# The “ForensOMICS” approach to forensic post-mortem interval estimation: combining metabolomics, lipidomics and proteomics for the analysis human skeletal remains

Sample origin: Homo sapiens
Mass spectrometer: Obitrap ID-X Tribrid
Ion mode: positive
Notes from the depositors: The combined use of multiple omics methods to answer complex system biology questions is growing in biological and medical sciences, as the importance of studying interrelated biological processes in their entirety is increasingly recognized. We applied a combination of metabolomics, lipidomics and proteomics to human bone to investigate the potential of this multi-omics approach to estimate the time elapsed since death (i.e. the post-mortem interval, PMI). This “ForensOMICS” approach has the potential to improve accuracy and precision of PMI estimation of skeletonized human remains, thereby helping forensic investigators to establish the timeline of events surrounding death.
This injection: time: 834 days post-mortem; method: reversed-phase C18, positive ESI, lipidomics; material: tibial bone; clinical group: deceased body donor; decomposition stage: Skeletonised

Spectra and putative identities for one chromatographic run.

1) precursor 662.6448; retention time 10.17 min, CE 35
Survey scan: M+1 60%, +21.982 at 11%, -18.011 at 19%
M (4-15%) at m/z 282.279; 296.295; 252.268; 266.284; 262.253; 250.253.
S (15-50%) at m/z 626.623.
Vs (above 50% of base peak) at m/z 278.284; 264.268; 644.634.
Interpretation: Fragments are those of a ceramide. Mass fits Cer 43:2;O2, C43H83NO3, as [M+H]+. Only the total of carbons and double bonds is known.
Peaks:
- m/z 644.634 C43H82NO2+ (loss of H2O)
- m/z 626.623 C43H80NO+ (loss of 2 H2O)
- m/z 296.295 C19H38NO+
- m/z 282.279 C18H36NO+
- m/z 278.284 C19H36N+
- m/z 266.284 C18H36N+
- m/z 264.268 C18H34N+
- m/z 262.253 C18H32N+
- m/z 252.268 C17H34N+
- m/z 250.253 C17H32N+

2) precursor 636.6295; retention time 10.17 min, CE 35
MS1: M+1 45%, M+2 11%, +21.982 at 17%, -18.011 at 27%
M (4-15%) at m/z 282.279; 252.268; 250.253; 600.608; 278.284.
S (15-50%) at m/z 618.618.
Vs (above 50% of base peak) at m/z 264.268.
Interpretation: Lipid: Cer 18:1;O2/23:0 (C41H81NO3, [M+H]+). Double-bond positions are not determined.
Peaks:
- m/z 618.618 C41H80NO2+ (loss of H2O)
- m/z 600.608 C41H78NO+ (loss of 2 H2O)
- m/z 282.279 C18H36NO+
- m/z 278.284 C19H36N+
- m/z 264.268 C18H34N+
- m/z 252.268 C17H34N+
- m/z 250.253 C17H32N+

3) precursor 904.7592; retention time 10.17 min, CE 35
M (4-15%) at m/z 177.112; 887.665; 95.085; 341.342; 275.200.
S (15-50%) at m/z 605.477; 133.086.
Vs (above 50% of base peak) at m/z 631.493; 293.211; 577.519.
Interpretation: Best ion formula, uncertain: C55H102NO8+.
Peaks:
- m/z 631.493 C39H67O6+
- m/z 605.477 C37H65O6+
- m/z 577.519 C37H69O4+
- m/z 341.342 C22H45O2+
- m/z 293.211 C18H29O3+
- m/z 275.200 C18H27O2+
- m/z 95.085 C7H11+

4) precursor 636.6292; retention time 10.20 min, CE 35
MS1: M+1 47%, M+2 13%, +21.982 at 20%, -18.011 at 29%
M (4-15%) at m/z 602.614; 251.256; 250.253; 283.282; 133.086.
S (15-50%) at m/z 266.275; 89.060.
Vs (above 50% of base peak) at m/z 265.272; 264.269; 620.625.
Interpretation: Level 3: Cer 18:1;O2/23:0 | C41H81NO3 | [M+H]+.
Peaks:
- m/z 264.269 C18H34N+
- m/z 250.253 C17H32N+

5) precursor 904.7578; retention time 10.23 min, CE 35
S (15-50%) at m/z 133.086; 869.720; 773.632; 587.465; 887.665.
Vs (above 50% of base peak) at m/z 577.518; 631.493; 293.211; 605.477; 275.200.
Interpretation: Best ion formula, uncertain: C55H102NO8+.
Peaks:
- m/z 869.720 C55H97O7+ (loss of H2O + NH3)
- m/z 631.493 C39H67O6+
- m/z 605.477 C37H65O6+
- m/z 587.465 C37H63O5+
- m/z 577.518 C37H69O4+
- m/z 293.211 C18H29O3+
- m/z 275.200 C18H27O2+

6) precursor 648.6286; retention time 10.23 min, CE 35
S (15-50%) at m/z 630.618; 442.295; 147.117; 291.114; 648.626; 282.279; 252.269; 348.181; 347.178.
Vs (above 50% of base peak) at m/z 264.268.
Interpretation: Likely formula C42H81NO3 ([M+H]+, ion C42H82NO3+). Likely class: Sphingolipids.
Peaks:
- m/z 648.626 precursor
- m/z 630.618 C42H80NO2+ (loss of H2O)
- m/z 282.279 C18H36NO+
- m/z 264.268 C18H34N+
- m/z 252.269 C17H34N+
- m/z 147.117 C11H15+

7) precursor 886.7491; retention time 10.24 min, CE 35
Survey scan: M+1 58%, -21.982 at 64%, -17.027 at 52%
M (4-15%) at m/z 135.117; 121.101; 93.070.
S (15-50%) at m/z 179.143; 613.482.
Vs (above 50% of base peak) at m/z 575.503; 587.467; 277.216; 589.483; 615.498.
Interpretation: Best ion formula, uncertain: C55H100NO7+.
Peaks:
- m/z 615.498 C39H67O5+
- m/z 613.482 C39H65O5+
- m/z 589.483 C37H65O5+
- m/z 587.467 C37H63O5+
- m/z 575.503 C37H67O4+
- m/z 277.216 C18H29O2+
- m/z 179.143 C12H19O+
- m/z 135.117 C10H15+
- m/z 121.101 C9H13+
- m/z 93.070 C7H9+

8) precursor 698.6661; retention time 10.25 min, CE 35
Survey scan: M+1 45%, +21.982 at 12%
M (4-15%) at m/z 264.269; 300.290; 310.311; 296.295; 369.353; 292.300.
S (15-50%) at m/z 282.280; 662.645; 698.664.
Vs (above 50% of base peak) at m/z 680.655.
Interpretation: Likely formula C43H87NO5 ([M+H]+, ion C43H88NO5+).
Peaks:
- m/z 698.664 precursor
- m/z 680.655 C43H86NO4+ (loss of H2O)
- m/z 662.645 C43H84NO3+ (loss of 2 H2O)
- m/z 369.353 C27H45+
- m/z 310.311 C20H40NO+
- m/z 300.290 C18H38NO2+
- m/z 296.295 C19H38NO+
- m/z 292.300 C20H38N+
- m/z 282.280 C18H36NO+
- m/z 264.269 C18H34N+

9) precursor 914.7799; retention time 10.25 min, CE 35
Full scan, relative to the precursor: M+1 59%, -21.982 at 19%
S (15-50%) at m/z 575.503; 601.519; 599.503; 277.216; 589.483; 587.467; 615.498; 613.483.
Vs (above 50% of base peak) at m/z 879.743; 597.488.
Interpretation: Likely formula C57H100O7 ([M+NH4]+, ion C57H104NO7+). Likely class: Glycerolipids.
Peaks:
- m/z 879.743 C57H99O6+ (loss of H2O + NH3)
- m/z 615.498 C39H67O5+
- m/z 613.483 C39H65O5+
- m/z 601.519 C39H69O4+
- m/z 599.503 C39H67O4+
- m/z 597.488 C39H65O4+
- m/z 589.483 C37H65O5+
- m/z 587.467 C37H63O5+
- m/z 575.503 C37H67O4+
- m/z 277.216 C18H29O2+

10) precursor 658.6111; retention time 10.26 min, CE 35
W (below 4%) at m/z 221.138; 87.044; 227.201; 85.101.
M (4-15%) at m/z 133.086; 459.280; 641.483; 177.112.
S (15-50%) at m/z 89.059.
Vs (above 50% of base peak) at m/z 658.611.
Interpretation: Lipid Cer 41:1;O2 (C41H81NO3, [M+Na]+); chains and positions are not fixed. This ion alone may not settle the call.
Peaks:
- m/z 658.611 precursor
- m/z 227.201 C14H27O2+
- m/z 87.044 C4H7O2+
- m/z 85.101 C6H13+

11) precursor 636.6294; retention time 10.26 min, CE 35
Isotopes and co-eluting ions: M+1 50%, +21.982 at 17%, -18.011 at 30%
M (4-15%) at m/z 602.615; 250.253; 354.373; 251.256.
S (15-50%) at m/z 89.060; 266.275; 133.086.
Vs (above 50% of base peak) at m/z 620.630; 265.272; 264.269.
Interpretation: Lipid: Cer 18:1;O2/23:0 (C41H81NO3, [M+H]+). Double-bond positions are not determined.
Peaks:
- m/z 354.373 C23H48NO+
- m/z 264.269 C18H34N+
- m/z 250.253 C17H32N+

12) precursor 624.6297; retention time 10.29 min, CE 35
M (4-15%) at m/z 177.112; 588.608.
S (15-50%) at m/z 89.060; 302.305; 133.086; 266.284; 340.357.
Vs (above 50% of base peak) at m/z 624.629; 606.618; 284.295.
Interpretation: Likely formula C40H81NO3 ([M+H]+, ion C40H82NO3+). Likely class: Sphingolipids.
Peaks:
- m/z 624.629 precursor
- m/z 606.618 C40H80NO2+ (loss of H2O)
- m/z 588.608 C40H78NO+ (loss of 2 H2O)
- m/z 340.357 C22H46NO+
- m/z 302.305 C18H40NO2+
- m/z 284.295 C18H38NO+
- m/z 266.284 C18H36N+

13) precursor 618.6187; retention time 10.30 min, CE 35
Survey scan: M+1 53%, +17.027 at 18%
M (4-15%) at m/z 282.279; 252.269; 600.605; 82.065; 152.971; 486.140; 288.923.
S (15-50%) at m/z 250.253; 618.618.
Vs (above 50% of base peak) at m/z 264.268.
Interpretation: The ion is C41H80NO2+. Likely class: Sphingolipids.
Peaks:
- m/z 618.618 precursor
- m/z 600.605 C41H78NO+ (loss of H2O)
- m/z 282.279 C18H36NO+
- m/z 264.268 C18H34N+
- m/z 252.269 C17H34N+
- m/z 250.253 C17H32N+
- m/z 82.065 C5H8N+

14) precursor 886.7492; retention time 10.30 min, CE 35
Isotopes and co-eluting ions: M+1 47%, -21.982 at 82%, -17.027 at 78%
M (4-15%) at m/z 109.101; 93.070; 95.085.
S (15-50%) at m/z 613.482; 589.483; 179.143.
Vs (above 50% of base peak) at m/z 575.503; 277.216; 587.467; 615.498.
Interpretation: Best ion formula, uncertain: C55H100NO7+.
Peaks:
- m/z 615.498 C39H67O5+
- m/z 613.482 C39H65O5+
- m/z 589.483 C37H65O5+
- m/z 587.467 C37H63O5+
- m/z 575.503 C37H67O4+
- m/z 277.216 C18H29O2+
- m/z 179.143 C12H19O+
- m/z 109.101 C8H13+
- m/z 95.085 C7H11+
- m/z 93.070 C7H9+

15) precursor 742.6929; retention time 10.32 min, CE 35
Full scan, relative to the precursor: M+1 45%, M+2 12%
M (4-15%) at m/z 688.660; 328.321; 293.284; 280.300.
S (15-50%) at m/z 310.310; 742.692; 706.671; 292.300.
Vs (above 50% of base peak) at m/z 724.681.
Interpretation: Best formula C45H91NO6 as [M+H]+; not identified further.
Peaks:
- m/z 742.692 precursor
- m/z 724.681 C45H90NO5+ (loss of H2O)
- m/z 706.671 C45H88NO4+ (loss of 2 H2O)
- m/z 688.660 C45H86NO3+ (loss of 3 H2O)
- m/z 328.321 C20H42NO2+
- m/z 310.310 C20H40NO+
- m/z 293.284 C20H37O+
- m/z 292.300 C20H38N+
- m/z 280.300 C19H38N+

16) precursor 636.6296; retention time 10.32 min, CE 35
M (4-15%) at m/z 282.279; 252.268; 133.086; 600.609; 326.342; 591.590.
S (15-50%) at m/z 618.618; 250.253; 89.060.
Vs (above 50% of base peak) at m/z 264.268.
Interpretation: Likely formula C41H81NO3 ([M+H]+, ion C41H82NO3+). Likely class: Sphingolipids.
Peaks:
- m/z 618.618 C41H80NO2+ (loss of H2O)
- m/z 600.609 C41H78NO+ (loss of 2 H2O)
- m/z 326.342 C21H44NO+
- m/z 282.279 C18H36NO+
- m/z 264.268 C18H34N+
- m/z 252.268 C17H34N+
- m/z 250.253 C17H32N+

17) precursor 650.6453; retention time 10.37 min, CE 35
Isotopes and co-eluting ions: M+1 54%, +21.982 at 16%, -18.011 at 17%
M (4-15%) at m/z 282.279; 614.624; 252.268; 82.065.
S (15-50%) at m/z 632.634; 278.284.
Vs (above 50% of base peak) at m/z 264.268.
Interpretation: Cer 18:1;O2/24:0, C42H83NO3, [M+H]+; ceramide by its class-specific fragments. Double-bond positions are not determined.
Peaks:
- m/z 632.634 C42H82NO2+ (loss of H2O)
- m/z 614.624 C42H80NO+ (loss of 2 H2O)
- m/z 282.279 C18H36NO+
- m/z 278.284 C19H36N+
- m/z 264.268 C18H34N+
- m/z 252.268 C17H34N+
- m/z 82.065 C5H8N+

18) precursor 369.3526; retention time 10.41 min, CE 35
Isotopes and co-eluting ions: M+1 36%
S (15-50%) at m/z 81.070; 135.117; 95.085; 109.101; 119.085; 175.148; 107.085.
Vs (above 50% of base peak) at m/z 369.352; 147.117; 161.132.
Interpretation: The ion is C27H45+. Likely class: Steroids and steroid derivatives.
Peaks:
- m/z 369.352 precursor
- m/z 175.148 C13H19+
- m/z 161.132 C12H17+
- m/z 147.117 C11H15+
- m/z 135.117 C10H15+
- m/z 119.085 C9H11+
- m/z 109.101 C8H13+
- m/z 107.085 C8H11+
- m/z 95.085 C7H11+
- m/z 81.070 C6H9+

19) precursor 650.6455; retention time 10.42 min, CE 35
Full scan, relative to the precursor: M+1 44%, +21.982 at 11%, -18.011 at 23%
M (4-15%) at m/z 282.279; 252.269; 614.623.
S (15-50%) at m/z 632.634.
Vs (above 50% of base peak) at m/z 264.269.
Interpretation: [M+H]+ of Cer 18:1;O2/24:0, C42H83NO3 (rule-based lipid annotation). Double-bond positions are not determined.
Peaks:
- m/z 632.634 C42H82NO2+ (loss of H2O)
- m/z 614.623 C42H80NO+ (loss of 2 H2O)
- m/z 282.279 C18H36NO+
- m/z 264.269 C18H34N+
- m/z 252.269 C17H34N+

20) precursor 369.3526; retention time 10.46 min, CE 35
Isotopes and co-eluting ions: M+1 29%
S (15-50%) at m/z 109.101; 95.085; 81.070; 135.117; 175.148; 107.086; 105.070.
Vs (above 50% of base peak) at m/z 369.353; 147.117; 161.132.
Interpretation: The ion is C27H45+. Likely class: Steroids and steroid derivatives.
Peaks:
- m/z 369.353 precursor
- m/z 175.148 C13H19+
- m/z 161.132 C12H17+
- m/z 147.117 C11H15+
- m/z 135.117 C10H15+
- m/z 109.101 C8H13+
- m/z 107.086 C8H11+
- m/z 105.070 C8H9+
- m/z 95.085 C7H11+
- m/z 81.070 C6H9+

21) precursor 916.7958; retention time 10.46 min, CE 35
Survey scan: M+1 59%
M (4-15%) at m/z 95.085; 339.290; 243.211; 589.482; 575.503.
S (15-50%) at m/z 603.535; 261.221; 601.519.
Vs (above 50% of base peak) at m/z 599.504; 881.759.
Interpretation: Level 3: C57H102O7 | [M+NH4]+ | TG 54:4;O or isomer. Class: triacylglycerol.
Peaks:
- m/z 881.759 C57H101O6+ (loss of H2O + NH3)
- m/z 601.519 C39H69O4+
- m/z 599.504 C39H67O4+
- m/z 589.482 C37H65O5+
- m/z 339.290 C21H39O3+
- m/z 261.221 C18H29O+
- m/z 243.211 C18H27+

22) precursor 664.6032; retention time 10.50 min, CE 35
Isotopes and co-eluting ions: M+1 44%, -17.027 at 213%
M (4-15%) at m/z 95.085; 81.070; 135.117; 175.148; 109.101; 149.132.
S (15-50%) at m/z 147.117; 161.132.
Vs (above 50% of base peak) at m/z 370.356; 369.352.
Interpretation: cholesteryl ester; CE 18:3; C45H74O2; [M+NH4]+.
Peaks:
- m/z 369.352 C27H45+
- m/z 175.148 C13H19+
- m/z 161.132 C12H17+
- m/z 149.132 C11H17+
- m/z 147.117 C11H15+
- m/z 135.117 C10H15+
- m/z 109.101 C8H13+
- m/z 95.085 C7H11+
- m/z 81.070 C6H9+

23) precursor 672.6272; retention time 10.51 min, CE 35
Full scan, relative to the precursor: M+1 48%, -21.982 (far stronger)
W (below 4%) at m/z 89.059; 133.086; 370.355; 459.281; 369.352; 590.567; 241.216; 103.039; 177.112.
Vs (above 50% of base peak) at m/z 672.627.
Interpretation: Lipid Cer 42:1;O2 (C42H83NO3, [M+Na]+); chains and positions are not fixed. This ion alone may not settle the call.
Peaks:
- m/z 672.627 precursor
- m/z 369.352 C27H45+
- m/z 241.216 C15H29O2+
- m/z 103.039 C4H7O3+

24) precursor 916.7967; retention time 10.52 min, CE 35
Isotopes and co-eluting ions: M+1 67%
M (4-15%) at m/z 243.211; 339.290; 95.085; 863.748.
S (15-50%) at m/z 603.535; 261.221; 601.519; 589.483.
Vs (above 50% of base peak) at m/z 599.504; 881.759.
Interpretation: C57H102O7, [M+NH4]+: TG 54:4;O or an isomer (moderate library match). (triacylglycerol).
Peaks:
- m/z 881.759 C57H101O6+ (loss of H2O + NH3)
- m/z 863.748 C57H99O5+ (loss of 2 H2O + NH3)
- m/z 601.519 C39H69O4+
- m/z 599.504 C39H67O4+
- m/z 589.483 C37H65O5+
- m/z 339.290 C21H39O3+
- m/z 261.221 C18H29O+
- m/z 243.211 C18H27+

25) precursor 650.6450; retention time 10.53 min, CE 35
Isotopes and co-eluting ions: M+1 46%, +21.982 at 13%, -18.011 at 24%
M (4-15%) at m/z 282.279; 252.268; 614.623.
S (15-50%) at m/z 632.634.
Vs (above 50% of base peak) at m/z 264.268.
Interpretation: Level 3: Cer 18:1;O2/24:0 | C42H83NO3 | [M+H]+.
Peaks:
- m/z 632.634 C42H82NO2+ (loss of H2O)
- m/z 614.623 C42H80NO+ (loss of 2 H2O)
- m/z 282.279 C18H36NO+
- m/z 264.268 C18H34N+
- m/z 252.268 C17H34N+

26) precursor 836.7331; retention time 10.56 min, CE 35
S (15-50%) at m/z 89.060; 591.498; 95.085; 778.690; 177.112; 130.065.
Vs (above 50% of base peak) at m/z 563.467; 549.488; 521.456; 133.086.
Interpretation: The ion is C51H98NO7+. Likely class: Glycerolipids.
Peaks:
- m/z 778.690 C48H92NO6+ (loss of C3H6O)
- m/z 591.498 C37H67O5+
- m/z 563.467 C35H63O5+
- m/z 549.488 C35H65O4+
- m/z 521.456 C33H61O4+
- m/z 95.085 C7H11+

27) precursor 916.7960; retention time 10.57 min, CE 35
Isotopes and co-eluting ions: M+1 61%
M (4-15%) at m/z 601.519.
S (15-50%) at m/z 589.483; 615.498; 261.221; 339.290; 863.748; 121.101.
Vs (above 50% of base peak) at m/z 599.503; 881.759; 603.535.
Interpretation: Level 3: C57H102O7 | [M+NH4]+ | TG 54:4;O or isomer. Class: triacylglycerol.
Peaks:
- m/z 881.759 C57H101O6+ (loss of H2O + NH3)
- m/z 863.748 C57H99O5+ (loss of 2 H2O + NH3)
- m/z 601.519 C39H69O4+
- m/z 599.503 C39H67O4+
- m/z 589.483 C37H65O5+
- m/z 339.290 C21H39O3+
- m/z 261.221 C18H29O+

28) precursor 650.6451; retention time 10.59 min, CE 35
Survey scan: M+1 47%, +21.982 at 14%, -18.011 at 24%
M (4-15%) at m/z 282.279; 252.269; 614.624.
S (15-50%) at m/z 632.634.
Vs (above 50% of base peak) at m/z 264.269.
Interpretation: Head-group and chain ions give ceramide: Cer 18:1;O2/24:0, C42H83NO3, [M+H]+.
Peaks:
- m/z 632.634 C42H82NO2+ (loss of H2O)
- m/z 614.624 C42H80NO+ (loss of 2 H2O)
- m/z 282.279 C18H36NO+
- m/z 264.269 C18H34N+
- m/z 252.269 C17H34N+

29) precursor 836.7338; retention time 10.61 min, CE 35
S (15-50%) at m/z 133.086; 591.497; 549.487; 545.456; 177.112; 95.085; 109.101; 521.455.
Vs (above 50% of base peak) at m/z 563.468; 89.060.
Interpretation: Best ion formula, uncertain: C51H98NO7+.
Peaks:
- m/z 591.497 C37H67O5+
- m/z 563.468 C35H63O5+
- m/z 549.487 C35H65O4+
- m/z 521.455 C33H61O4+
- m/z 109.101 C8H13+
- m/z 95.085 C7H11+

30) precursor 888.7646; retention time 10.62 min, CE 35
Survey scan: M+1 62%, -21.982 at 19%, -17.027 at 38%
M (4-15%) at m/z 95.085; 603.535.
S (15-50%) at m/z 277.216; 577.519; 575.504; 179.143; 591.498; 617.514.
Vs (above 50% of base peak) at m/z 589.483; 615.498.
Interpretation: Likely formula C55H98O7 ([M+NH4]+, ion C55H102NO7+). Likely class: Glycerolipids.
Peaks:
- m/z 617.514 C39H69O5+
- m/z 615.498 C39H67O5+
- m/z 603.535 C39H71O4+
- m/z 591.498 C37H67O5+
- m/z 589.483 C37H65O5+
- m/z 577.519 C37H69O4+
- m/z 575.504 C37H67O4+
- m/z 277.216 C18H29O2+
- m/z 179.143 C12H19O+
- m/z 95.085 C7H11+
